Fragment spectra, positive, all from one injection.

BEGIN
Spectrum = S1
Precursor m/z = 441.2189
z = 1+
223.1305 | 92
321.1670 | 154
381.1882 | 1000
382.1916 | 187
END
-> No annotation. Retention time: 301 s.

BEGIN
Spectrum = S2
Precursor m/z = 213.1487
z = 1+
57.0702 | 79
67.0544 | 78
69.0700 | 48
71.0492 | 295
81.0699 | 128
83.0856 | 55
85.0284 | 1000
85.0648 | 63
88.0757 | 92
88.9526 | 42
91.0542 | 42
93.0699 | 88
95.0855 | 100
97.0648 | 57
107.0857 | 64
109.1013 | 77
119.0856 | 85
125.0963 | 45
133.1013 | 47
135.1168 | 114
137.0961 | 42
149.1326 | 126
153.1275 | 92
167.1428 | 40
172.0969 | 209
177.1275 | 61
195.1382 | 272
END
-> Composition C12H21O3+; not identified further. Estimated probability 1.00. Retention time: 301 s.
Peak assignments: 195.1382 C12H19O2+ loss of H2O; 177.1275 C12H17O+ loss of 2 H2O; 167.1428 C11H19O+ loss of CH2O2; 153.1275 C10H17O+ loss of C2H4O2; 149.1326 C11H17+ loss of CH2O2 + H2O; 137.0961 C9H13O+ loss of C3H8O2; 135.1168 C10H15+ loss of C2H6O3; 133.1013 C10H13+ loss of C2H8O3; 125.0963 C8H13O+ loss of C4H8O2; 119.0856 C9H11+ loss of C3H10O3; 109.1013 C8H13+; 107.0857 C8H11+; 97.0648 C6H9O+; 95.0855 C7H11+; 93.0699 C7H9+; 91.0542 C7H7+; 85.0648 C5H9O+; 85.0284 C4H5O2+; 83.0856 C6H11+; 81.0699 C6H9+; 71.0492 C4H7O+; 69.0700 C5H9+; 67.0544 C5H7+; 57.0702 C4H9+

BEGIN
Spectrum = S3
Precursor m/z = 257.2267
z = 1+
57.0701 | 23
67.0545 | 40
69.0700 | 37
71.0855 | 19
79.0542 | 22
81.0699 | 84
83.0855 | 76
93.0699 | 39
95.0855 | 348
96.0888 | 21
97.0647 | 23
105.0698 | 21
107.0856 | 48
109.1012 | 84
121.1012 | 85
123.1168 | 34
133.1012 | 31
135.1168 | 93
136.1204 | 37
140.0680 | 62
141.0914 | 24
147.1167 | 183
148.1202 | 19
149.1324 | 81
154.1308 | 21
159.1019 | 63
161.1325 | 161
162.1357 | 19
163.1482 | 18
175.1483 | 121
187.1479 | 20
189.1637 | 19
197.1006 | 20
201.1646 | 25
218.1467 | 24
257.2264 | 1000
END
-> Composition C19H29+; not identified further. Estimated probability 1.00. Retention time: 302 s.
Chance of each structure: 0.16 Androstane-3,17-diol, CC12CCC3C(CCC4CC(O)CCC43C)C1CCC2O as [M+H-2H2O]+; 0.09 CC12CCCC1C1CC=C3CC(O)CCC3(C)C1CC2 as [M+H-H2O]+; 0.09 CC12CCCC=C1CCC1C2CCC2(C)C(O)CCC12 as [M+H-H2O]+; 0.66 none of these
Peak assignments: 257.2264 C19H29+ (precursor); 201.1646 C15H21+ loss of C4H8; 189.1637 C14H21+ loss of C5H8; 187.1479 C14H19+ loss of C5H10; 175.1483 C13H19+ loss of C6H10; 163.1482 C12H19+ loss of C7H10; 161.1325 C12H17+ loss of C7H12; 149.1324 C11H17+; 147.1167 C11H15+; 135.1168 C10H15+; 133.1012 C10H13+; 123.1168 C9H15+; 121.1012 C9H13+; 109.1012 C8H13+; 107.0856 C8H11+; 105.0698 C8H9+; 95.0855 C7H11+; 93.0699 C7H9+; 83.0855 C6H11+; 81.0699 C6H9+; 79.0542 C6H7+; 71.0855 C5H11+; 69.0700 C5H9+; 67.0545 C5H7+; 57.0701 C4H9+

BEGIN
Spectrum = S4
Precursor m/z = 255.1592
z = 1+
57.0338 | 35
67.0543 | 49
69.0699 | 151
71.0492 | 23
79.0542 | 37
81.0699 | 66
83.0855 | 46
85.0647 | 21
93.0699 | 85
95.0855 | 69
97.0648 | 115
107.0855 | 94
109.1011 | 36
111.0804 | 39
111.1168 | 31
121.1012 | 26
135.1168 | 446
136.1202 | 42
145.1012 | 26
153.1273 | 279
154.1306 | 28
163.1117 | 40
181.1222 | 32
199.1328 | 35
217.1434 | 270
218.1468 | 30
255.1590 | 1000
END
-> Composition C14H23O4+; not identified further. Estimated probability 0.97. Retention time: 303 s.
Peak assignments: 255.1590 C14H23O4+ (precursor); 217.1434 C11H21O4+ loss of C3H2; 199.1328 C11H19O3+ loss of C3H4O; 181.1222 C11H17O2+ loss of C3H6O2; 163.1117 C11H15O+ loss of C3H8O3; 153.1273 C10H17O+; 145.1012 C11H13+; 135.1168 C10H15+; 121.1012 C9H13+; 111.1168 C8H15+; 111.0804 C7H11O+; 109.1011 C8H13+; 107.0855 C8H11+; 97.0648 C6H9O+; 95.0855 C7H11+; 93.0699 C7H9+; 85.0647 C5H9O+; 83.0855 C6H11+; 81.0699 C6H9+; 79.0542 C6H7+; 71.0492 C4H7O+; 69.0699 C5H9+; 67.0543 C5H7+; 57.0338 C3H5O+

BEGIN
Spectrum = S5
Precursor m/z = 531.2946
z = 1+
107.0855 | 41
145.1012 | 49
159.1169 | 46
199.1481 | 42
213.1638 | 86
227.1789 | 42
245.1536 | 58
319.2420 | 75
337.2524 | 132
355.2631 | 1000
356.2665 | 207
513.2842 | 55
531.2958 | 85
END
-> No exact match. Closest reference: a known compound, CC(CCC(=O)O)C1CCC2C3CCC4CC(OC5OC(C(=O)O)C(O)C(O)C5O)CCC4(C)C3CC(O)C12C ([M+H-2H2O]+ 533.3109), shifted by -2.0157 (-H2). Ion formula C30H43O8+. The formula is firmer than the structure. Retention time: 304 s.
Peak assignments: 531.2958 C30H43O8+ (precursor); 513.2842 C30H41O7+ loss of H2O; 355.2631 C24H35O2+; 337.2524 C24H33O+; 319.2420 C24H31+; 245.1536 C16H21O2+; 227.1789 C17H23+; 213.1638 C16H21+; 199.1481 C15H19+; 159.1169 C12H15+; 145.1012 C11H13+; 107.0855 C8H11+

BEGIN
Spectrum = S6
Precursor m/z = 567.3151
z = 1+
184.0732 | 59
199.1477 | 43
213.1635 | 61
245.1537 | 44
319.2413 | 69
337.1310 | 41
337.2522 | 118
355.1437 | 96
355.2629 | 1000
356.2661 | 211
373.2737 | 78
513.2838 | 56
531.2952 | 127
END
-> Composition C30H47O10+; not identified further. Likely class: Steroids and steroid derivatives. Estimated probability 1.00. Retention time: 305 s.
Peak assignments: 531.2952 C30H43O8+ loss of 2 H2O; 513.2838 C30H41O7+ loss of 3 H2O; 373.2737 C24H37O3+; 355.2629 C24H35O2+; 337.2522 C24H33O+; 245.1537 C16H21O2+; 213.1635 C16H21+; 199.1477 C15H19+

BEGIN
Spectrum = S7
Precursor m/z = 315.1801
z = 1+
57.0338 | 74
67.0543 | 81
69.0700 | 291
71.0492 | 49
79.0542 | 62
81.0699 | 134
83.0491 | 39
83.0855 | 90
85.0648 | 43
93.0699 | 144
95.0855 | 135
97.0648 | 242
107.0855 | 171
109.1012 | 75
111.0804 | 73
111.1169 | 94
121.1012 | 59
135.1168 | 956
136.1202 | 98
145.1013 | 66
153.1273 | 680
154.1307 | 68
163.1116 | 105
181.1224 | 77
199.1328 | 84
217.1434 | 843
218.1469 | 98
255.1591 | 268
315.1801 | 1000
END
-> Composition C16H27O6+; not identified further. Estimated probability 0.97. Retention time: 305 s.
Peak assignments: 315.1801 C16H27O6+ (precursor); 255.1591 C14H23O4+ loss of C2H4O2; 217.1434 C11H21O4+ loss of C5H6O2; 199.1328 C11H19O3+; 181.1224 C11H17O2+; 163.1116 C11H15O+; 153.1273 C10H17O+; 145.1013 C11H13+; 135.1168 C10H15+; 121.1012 C9H13+; 111.1169 C8H15+; 111.0804 C7H11O+; 109.1012 C8H13+; 107.0855 C8H11+; 97.0648 C6H9O+; 95.0855 C7H11+; 93.0699 C7H9+; 85.0648 C5H9O+; 83.0855 C6H11+; 83.0491 C5H7O+; 81.0699 C6H9+; 79.0542 C6H7+; 71.0492 C4H7O+; 69.0700 C5H9+; 67.0543 C5H7+; 57.0338 C3H5O+

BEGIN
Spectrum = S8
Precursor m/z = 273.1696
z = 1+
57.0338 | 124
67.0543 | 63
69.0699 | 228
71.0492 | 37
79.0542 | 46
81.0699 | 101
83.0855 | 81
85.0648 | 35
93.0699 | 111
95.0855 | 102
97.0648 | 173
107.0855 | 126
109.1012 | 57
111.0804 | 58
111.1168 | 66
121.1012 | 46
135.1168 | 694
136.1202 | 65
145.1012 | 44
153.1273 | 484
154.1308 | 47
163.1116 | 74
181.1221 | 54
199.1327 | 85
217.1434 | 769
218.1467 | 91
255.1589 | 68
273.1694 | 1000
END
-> Composition C14H25O5+; not identified further. Estimated probability 0.99. Retention time: 305 s.
Peak assignments: 273.1694 C14H25O5+ (precursor); 255.1589 C14H23O4+ loss of H2O; 217.1434 C11H21O4+ loss of C3H4O; 199.1327 C11H19O3+ loss of C3H6O2; 181.1221 C11H17O2+ loss of C3H8O3; 163.1116 C11H15O+; 153.1273 C10H17O+; 145.1012 C11H13+; 135.1168 C10H15+; 121.1012 C9H13+; 111.1168 C8H15+; 111.0804 C7H11O+; 109.1012 C8H13+; 107.0855 C8H11+; 97.0648 C6H9O+; 95.0855 C7H11+; 93.0699 C7H9+; 85.0648 C5H9O+; 83.0855 C6H11+; 81.0699 C6H9+; 79.0542 C6H7+; 71.0492 C4H7O+; 69.0699 C5H9+; 67.0543 C5H7+; 57.0338 C3H5O+

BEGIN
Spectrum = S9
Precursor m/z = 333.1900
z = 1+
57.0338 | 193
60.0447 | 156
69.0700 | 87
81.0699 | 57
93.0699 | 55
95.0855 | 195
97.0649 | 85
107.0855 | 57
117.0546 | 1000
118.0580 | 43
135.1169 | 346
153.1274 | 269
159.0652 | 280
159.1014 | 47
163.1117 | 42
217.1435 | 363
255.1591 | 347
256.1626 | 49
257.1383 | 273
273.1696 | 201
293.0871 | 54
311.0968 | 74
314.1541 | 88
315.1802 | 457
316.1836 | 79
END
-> Best ion formula, uncertain: C16H29O7+. Estimated probability 0.81. Retention time: 306 s.
Peak assignments: 315.1802 C16H27O6+ loss of H2O; 273.1696 C14H25O5+ loss of C2H4O2; 257.1383 C13H21O5+ loss of C3H8O2; 255.1591 C14H23O4+ loss of C2H6O3; 217.1435 C11H21O4+; 163.1117 C11H15O+; 159.1014 C8H15O3+; 159.0652 C7H11O4+; 153.1274 C10H17O+; 135.1169 C10H15+; 117.0546 C5H9O3+; 107.0855 C8H11+; 97.0649 C6H9O+; 95.0855 C7H11+; 93.0699 C7H9+; 81.0699 C6H9+; 69.0700 C5H9+; 57.0338 C3H5O+

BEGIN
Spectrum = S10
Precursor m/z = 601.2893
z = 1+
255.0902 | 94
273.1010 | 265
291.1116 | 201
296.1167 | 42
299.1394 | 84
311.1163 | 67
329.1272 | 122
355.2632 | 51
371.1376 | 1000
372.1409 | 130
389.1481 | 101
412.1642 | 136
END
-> No confident match or formula. Retention time: 306 s.

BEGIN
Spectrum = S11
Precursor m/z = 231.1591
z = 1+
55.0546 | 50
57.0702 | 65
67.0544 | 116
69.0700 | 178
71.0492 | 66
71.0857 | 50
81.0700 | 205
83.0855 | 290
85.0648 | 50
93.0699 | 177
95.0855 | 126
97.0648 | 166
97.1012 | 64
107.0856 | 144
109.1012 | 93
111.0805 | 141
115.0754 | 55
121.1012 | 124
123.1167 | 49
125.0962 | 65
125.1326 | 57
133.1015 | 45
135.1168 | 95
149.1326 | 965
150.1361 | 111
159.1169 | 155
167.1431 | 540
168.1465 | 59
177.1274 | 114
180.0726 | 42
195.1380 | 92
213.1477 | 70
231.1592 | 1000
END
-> Composition C12H23O4+; not identified further. Likely class: Fatty Acyls. Possibly formed in the source. Estimated probability 1.00. Retention time: 306 s.
Peak assignments: 231.1592 C12H23O4+ (precursor); 213.1477 C12H21O3+ loss of H2O; 195.1380 C12H19O2+ loss of 2 H2O; 177.1274 C12H17O+ loss of 3 H2O; 167.1431 C11H19O+ loss of CH2O2 + H2O; 159.1169 C12H15+ loss of H8O4; 149.1326 C11H17+ loss of CH6O4; 135.1168 C10H15+ loss of C2H8O4; 133.1015 C10H13+ loss of C2H10O4; 125.1326 C9H17+; 125.0962 C8H13O+; 123.1167 C9H15+; 121.1012 C9H13+; 115.0754 C6H11O2+; 111.0805 C7H11O+; 109.1012 C8H13+; 107.0856 C8H11+; 97.1012 C7H13+; 97.0648 C6H9O+; 95.0855 C7H11+; 93.0699 C7H9+; 85.0648 C5H9O+; 83.0855 C6H11+; 81.0700 C6H9+; 71.0857 C5H11+; 71.0492 C4H7O+; 69.0700 C5H9+; 67.0544 C5H7+; 57.0702 C4H9+; 55.0546 C4H7+

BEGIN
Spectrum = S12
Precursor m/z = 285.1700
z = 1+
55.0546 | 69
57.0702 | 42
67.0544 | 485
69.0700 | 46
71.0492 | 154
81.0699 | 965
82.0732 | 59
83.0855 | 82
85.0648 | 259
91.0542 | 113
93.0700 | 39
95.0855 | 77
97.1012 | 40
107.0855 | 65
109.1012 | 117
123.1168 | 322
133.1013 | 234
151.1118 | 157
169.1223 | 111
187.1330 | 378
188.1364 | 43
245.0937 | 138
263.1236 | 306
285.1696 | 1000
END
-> Composition C15H25O5+; not identified further. Estimated probability 0.99. Retention time: 307 s.
Peak assignments: 285.1696 C15H25O5+ (precursor); 187.1330 C10H19O3+ loss of C5H6O2; 169.1223 C10H17O2+; 151.1118 C10H15O+; 133.1013 C10H13+; 123.1168 C9H15+; 109.1012 C8H13+; 107.0855 C8H11+; 97.1012 C7H13+; 95.0855 C7H11+; 93.0700 C7H9+; 91.0542 C7H7+; 85.0648 C5H9O+; 83.0855 C6H11+; 81.0699 C6H9+; 71.0492 C4H7O+; 69.0700 C5H9+; 67.0544 C5H7+; 57.0702 C4H9+; 55.0546 C4H7+

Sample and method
Sample origin: Baboon
Mass spectrometer: Q Exactive
Study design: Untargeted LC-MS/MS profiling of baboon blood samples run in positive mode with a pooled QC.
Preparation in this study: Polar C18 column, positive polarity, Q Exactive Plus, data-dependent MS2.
Material: blood
Method: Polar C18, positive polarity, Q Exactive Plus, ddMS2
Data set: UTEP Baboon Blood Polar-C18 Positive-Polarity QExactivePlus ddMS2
